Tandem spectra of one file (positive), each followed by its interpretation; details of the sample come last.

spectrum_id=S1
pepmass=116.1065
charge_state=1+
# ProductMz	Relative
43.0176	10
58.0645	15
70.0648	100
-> Composition C6H14NO+; not identified further. Estimated probability 1.00. Retention time: 0.5 min.
Peak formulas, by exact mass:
43.0176 C2H3O+
58.0645 C3H8N+
70.0648 C4H8N+

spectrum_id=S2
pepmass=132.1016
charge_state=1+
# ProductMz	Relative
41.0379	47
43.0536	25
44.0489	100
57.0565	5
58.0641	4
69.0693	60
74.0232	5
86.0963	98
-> Tentative: Isoleucine (C6H13NO2, [M+H]+), CCC(C)C(N)C(=O)O, or a close isomer. Could also be Norleucine (CCCCC(N)C(=O)O). Retention time: 0.5 min.
Peak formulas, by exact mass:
41.0379 C3H5+
44.0489 C2H6N+
58.0641 C3H8N+
69.0693 C5H9+
86.0963 C5H12N+

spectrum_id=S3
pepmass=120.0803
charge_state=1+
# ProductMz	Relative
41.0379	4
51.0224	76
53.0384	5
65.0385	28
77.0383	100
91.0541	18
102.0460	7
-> Composition C8H10N+; not identified further. Estimated probability 1.00. Retention time: 0.6 min.
Peak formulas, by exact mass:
41.0379 C3H5+
51.0224 C4H3+
53.0384 C4H5+
65.0385 C5H5+
77.0383 C6H5+
91.0541 C7H7+

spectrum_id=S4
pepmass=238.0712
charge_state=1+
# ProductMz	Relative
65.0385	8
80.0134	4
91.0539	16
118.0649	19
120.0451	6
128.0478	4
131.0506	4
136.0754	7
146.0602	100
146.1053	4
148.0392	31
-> C11H12NO5+; most likely C11H11NO5 as [M+H]+. No structure assigned. Estimated probability 0.93. Retention time: 0.7 min.
Peak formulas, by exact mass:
65.0385 C5H5+
80.0134 C4H2NO+
91.0539 C7H7+
118.0649 C8H8N+
120.0451 C7H6NO+
136.0754 C8H10NO+
146.0602 C9H8NO+
148.0392 C8H6NO2+

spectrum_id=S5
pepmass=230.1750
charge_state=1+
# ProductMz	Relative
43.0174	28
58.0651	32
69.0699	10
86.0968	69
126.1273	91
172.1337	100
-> C12H24NO3+; most likely C12H23NO3 as [M+H]+. No structure assigned. Estimated probability 0.91. Retention time: 0.7 min.
Peak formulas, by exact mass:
43.0174 C2H3O+
58.0651 C3H8N+
69.0699 C5H9+
86.0968 C5H12N+
126.1273 C8H16N+
172.1337 C9H18NO2+
Possible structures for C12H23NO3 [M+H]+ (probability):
4-methyl-2-[(2-methyl-4-oxopentan-2-yl)amino]pentanoic acid, CC(=O)CC(C)(C)NC(CC(C)C)C(=O)O, p=8%
CCC(C)C(NC(C)(C)CC(C)=O)C(=O)O (in silico), p=5%
not listed, p=87%

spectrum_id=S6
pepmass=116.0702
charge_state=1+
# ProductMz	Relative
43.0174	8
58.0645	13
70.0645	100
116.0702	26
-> Composition C5H10NO2+; not identified further. Class: Carboxylic acids and derivatives. May be an in-source fragment. Estimated probability 1.00. Retention time: 0.8 min.
Peak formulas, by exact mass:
43.0174 C2H3O+
58.0645 C3H8N+
70.0645 C4H8N+
116.0702 C5H10NO2+ (precursor)

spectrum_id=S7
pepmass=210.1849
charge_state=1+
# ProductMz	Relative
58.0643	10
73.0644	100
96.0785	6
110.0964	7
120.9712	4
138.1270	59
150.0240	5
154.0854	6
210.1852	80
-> Composition C13H24NO+; not identified further. Estimated probability 0.97. Retention time: 0.8 min.
Peak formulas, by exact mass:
58.0643 C3H8N+
73.0644 C4H9O+
110.0964 C7H12N+
138.1270 C9H16N+
210.1852 C13H24NO+ (precursor)

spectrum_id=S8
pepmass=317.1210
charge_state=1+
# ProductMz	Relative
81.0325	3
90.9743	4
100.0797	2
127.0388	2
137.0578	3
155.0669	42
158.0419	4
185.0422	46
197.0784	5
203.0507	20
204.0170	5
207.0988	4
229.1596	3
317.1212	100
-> C12H22NaO8+; most likely C12H22O8 as [M+Na]+. No structure assigned. Estimated probability 0.96. Retention time: 0.9 min.
Peak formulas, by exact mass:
81.0325 C5H5O+
127.0388 C6H7O3+
137.0578 C6H10NaO2+
155.0669 C6H12NaO3+
185.0422 C6H10NaO5+
197.0784 C8H14NaO4+
207.0988 C10H16NaO3+
317.1212 C12H22NaO8+ (precursor)

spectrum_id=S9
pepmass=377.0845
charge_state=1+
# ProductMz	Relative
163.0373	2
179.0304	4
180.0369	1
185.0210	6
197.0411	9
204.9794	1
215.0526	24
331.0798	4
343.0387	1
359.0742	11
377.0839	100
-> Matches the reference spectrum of Chlorogenic Acid. Formula C16H18O9, ion [M+Na]+, structure O=C(C=Cc1ccc(O)c(O)c1)OC1CC(O)(C(=O)O)CC(O)C1O. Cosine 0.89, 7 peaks. Retention time: 1.1 min.
Peak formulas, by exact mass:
179.0304 C7H8NaO4+
185.0210 C9H6NaO3+
197.0411 C7H10NaO5+
215.0526 C7H12NaO6+
331.0798 C15H16NaO7+
359.0742 C16H16NaO8+
377.0839 C16H18NaO9+ (precursor)

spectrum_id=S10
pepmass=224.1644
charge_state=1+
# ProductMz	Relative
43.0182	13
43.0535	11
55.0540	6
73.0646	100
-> Composition C13H22NO2+; not identified further. Estimated probability 0.98. Retention time: 1.3 min.
Peak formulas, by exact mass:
43.0182 C2H3O+
43.0535 C3H7+
55.0540 C4H7+
73.0646 C4H9O+

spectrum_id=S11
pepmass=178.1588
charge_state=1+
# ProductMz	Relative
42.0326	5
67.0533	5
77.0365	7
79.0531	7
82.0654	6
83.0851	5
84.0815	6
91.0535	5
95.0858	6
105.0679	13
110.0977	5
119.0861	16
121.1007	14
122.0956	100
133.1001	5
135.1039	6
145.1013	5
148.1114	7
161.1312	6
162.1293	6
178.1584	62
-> C12H20N+; most likely C12H19N as [M+H]+. No structure assigned. Estimated probability 0.86. Retention time: 1.3 min.
Peak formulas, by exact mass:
67.0533 C5H7+
79.0531 C6H7+
82.0654 C5H8N+
83.0851 C6H11+
84.0815 C5H10N+
91.0535 C7H7+
95.0858 C7H11+
119.0861 C9H11+
121.1007 C9H13+
122.0956 C8H12N+
133.1001 C10H13+
148.1114 C10H14N+
161.1312 C12H17+
178.1584 C12H20N+ (precursor)

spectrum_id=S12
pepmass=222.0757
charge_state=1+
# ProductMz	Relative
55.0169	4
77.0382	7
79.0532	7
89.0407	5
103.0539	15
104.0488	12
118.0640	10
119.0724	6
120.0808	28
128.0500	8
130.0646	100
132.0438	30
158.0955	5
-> Composition C11H12NO4+; not identified further. Estimated probability 1.00. Retention time: 1.4 min.
Peak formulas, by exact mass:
55.0169 C3H3O+
77.0382 C6H5+
79.0532 C6H7+
103.0539 C8H7+
104.0488 C7H6N+
118.0640 C8H8N+
120.0808 C8H10N+
128.0500 C9H6N+
130.0646 C9H8N+
132.0438 C8H6NO+

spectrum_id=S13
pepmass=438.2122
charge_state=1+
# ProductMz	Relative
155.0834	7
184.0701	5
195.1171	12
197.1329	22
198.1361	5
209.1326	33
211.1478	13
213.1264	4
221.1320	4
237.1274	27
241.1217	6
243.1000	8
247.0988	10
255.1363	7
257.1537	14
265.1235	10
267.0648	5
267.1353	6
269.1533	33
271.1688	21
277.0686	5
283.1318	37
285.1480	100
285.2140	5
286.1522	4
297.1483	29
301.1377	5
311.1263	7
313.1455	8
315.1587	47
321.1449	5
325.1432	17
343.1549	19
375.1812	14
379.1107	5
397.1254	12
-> C22H32NO8+; most likely C22H28O8 as [M+NH4]+. No structure assigned. Estimated probability 0.96. Retention time: 1.9 min.
Peak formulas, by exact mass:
195.1171 C15H15+
197.1329 C15H17+
209.1326 C16H17+
211.1478 C16H19+
213.1264 C15H17O+
221.1320 C17H17+
237.1274 C17H17O+
241.1217 C16H17O2+
243.1000 C15H15O3+
255.1363 C17H19O2+
257.1537 C17H21O2+
269.1533 C18H21O2+
271.1688 C18H23O2+
277.0686 C14H13O6+
285.1480 C18H21O3+
297.1483 C19H21O3+
311.1263 C19H19O4+
315.1587 C19H23O4+
325.1432 C20H21O4+
343.1549 C20H23O5+
375.1812 C21H27O6+

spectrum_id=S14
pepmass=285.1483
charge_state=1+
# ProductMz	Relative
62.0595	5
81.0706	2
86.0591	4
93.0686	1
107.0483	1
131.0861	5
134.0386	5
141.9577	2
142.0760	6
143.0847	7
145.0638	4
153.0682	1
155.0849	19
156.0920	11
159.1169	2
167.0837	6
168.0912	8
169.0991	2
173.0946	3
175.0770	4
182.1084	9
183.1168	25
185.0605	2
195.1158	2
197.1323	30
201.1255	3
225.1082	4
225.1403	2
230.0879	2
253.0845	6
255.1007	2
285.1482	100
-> Composition C18H21O3+; not identified further. Estimated probability 0.92. Retention time: 1.9 min.
Peak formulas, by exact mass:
81.0706 C6H9+
107.0483 C7H7O+
131.0861 C10H11+
143.0847 C11H11+
145.0638 C10H9O+
155.0849 C12H11+
159.1169 C12H15+
182.1084 C14H14+•
183.1168 C14H15+
195.1158 C15H15+
197.1323 C15H17+
255.1007 C16H15O3+
285.1482 C18H21O3+ (precursor)

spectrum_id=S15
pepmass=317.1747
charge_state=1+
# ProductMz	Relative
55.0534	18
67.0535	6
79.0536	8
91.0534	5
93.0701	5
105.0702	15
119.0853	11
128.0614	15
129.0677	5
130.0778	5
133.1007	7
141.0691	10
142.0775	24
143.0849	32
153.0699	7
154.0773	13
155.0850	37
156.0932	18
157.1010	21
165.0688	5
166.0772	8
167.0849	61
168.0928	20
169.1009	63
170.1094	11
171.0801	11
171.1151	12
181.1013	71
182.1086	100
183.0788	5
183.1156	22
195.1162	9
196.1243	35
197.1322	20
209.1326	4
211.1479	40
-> Composition C19H25O4+; not identified further. Estimated probability 0.99. Retention time: 1.9 min.
Peak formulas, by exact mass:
55.0534 C4H7+
67.0535 C5H7+
79.0536 C6H7+
91.0534 C7H7+
93.0701 C7H9+
105.0702 C8H9+
119.0853 C9H11+
128.0614 C10H8+•
133.1007 C10H13+
141.0691 C11H9+
142.0775 C11H10+•
143.0849 C11H11+
153.0699 C12H9+
154.0773 C12H10+•
155.0850 C12H11+
156.0932 C12H12+•
157.1010 C12H13+
165.0688 C13H9+
167.0849 C13H11+
168.0928 C13H12+•
169.1009 C13H13+
170.1094 C13H14+•
171.0801 C12H11O+
181.1013 C14H13+
182.1086 C14H14+•
183.1156 C14H15+
195.1162 C15H15+
196.1243 C15H16+•
197.1322 C15H17+
209.1326 C16H17+
211.1479 C16H19+

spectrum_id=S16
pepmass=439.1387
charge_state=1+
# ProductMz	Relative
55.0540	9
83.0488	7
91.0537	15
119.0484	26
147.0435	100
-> Composition C24H23O8+; not identified further. Estimated probability 0.98. Retention time: 2.0 min.
Peak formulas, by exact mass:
55.0540 C4H7+
83.0488 C5H7O+
91.0537 C7H7+
119.0484 C8H7O+
147.0435 C9H7O2+

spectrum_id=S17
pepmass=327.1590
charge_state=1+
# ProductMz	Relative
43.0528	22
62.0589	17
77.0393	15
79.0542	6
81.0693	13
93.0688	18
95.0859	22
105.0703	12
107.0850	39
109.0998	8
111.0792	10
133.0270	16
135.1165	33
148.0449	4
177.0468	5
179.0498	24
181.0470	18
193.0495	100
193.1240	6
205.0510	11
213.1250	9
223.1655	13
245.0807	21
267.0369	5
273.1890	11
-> Composition C20H23O4+; not identified further. Estimated probability 0.97. Retention time: 2.0 min.
Peak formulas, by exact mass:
77.0393 C6H5+
79.0542 C6H7+
81.0693 C6H9+
93.0688 C7H9+
95.0859 C7H11+
105.0703 C8H9+
107.0850 C8H11+
111.0792 C7H11O+
135.1165 C10H15+
193.0495 C10H9O4+
245.0807 C14H13O4+

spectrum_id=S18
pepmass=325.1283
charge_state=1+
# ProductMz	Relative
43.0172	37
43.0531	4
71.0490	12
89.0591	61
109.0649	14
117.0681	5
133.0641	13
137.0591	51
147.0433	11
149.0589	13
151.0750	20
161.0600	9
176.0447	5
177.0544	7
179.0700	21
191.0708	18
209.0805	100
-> C16H21O7+; most likely C16H20O7 as [M+H]+. No structure assigned. Estimated probability 0.92. Retention time: 2.1 min.
Peak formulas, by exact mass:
43.0172 C2H3O+
43.0531 C3H7+
71.0490 C4H7O+
89.0591 C4H9O2+
109.0649 C7H9O+
133.0641 C9H9O+
137.0591 C8H9O2+
147.0433 C9H7O2+
149.0589 C9H9O2+
151.0750 C9H11O2+
161.0600 C10H9O2+
177.0544 C10H9O3+
179.0700 C10H11O3+
191.0708 C11H11O3+
209.0805 C11H13O4+
Possible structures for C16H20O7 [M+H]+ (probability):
COc1cc(C(O)C(C)OC(=O)C2(C)OC2C)cc2c1OCO2 (in silico), p=13%
not listed, p=87%

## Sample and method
Organism or sample type: Thapsia garganica
Preparation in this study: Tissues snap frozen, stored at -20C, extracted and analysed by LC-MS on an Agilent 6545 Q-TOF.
Study: Thapsia Chemical Defense
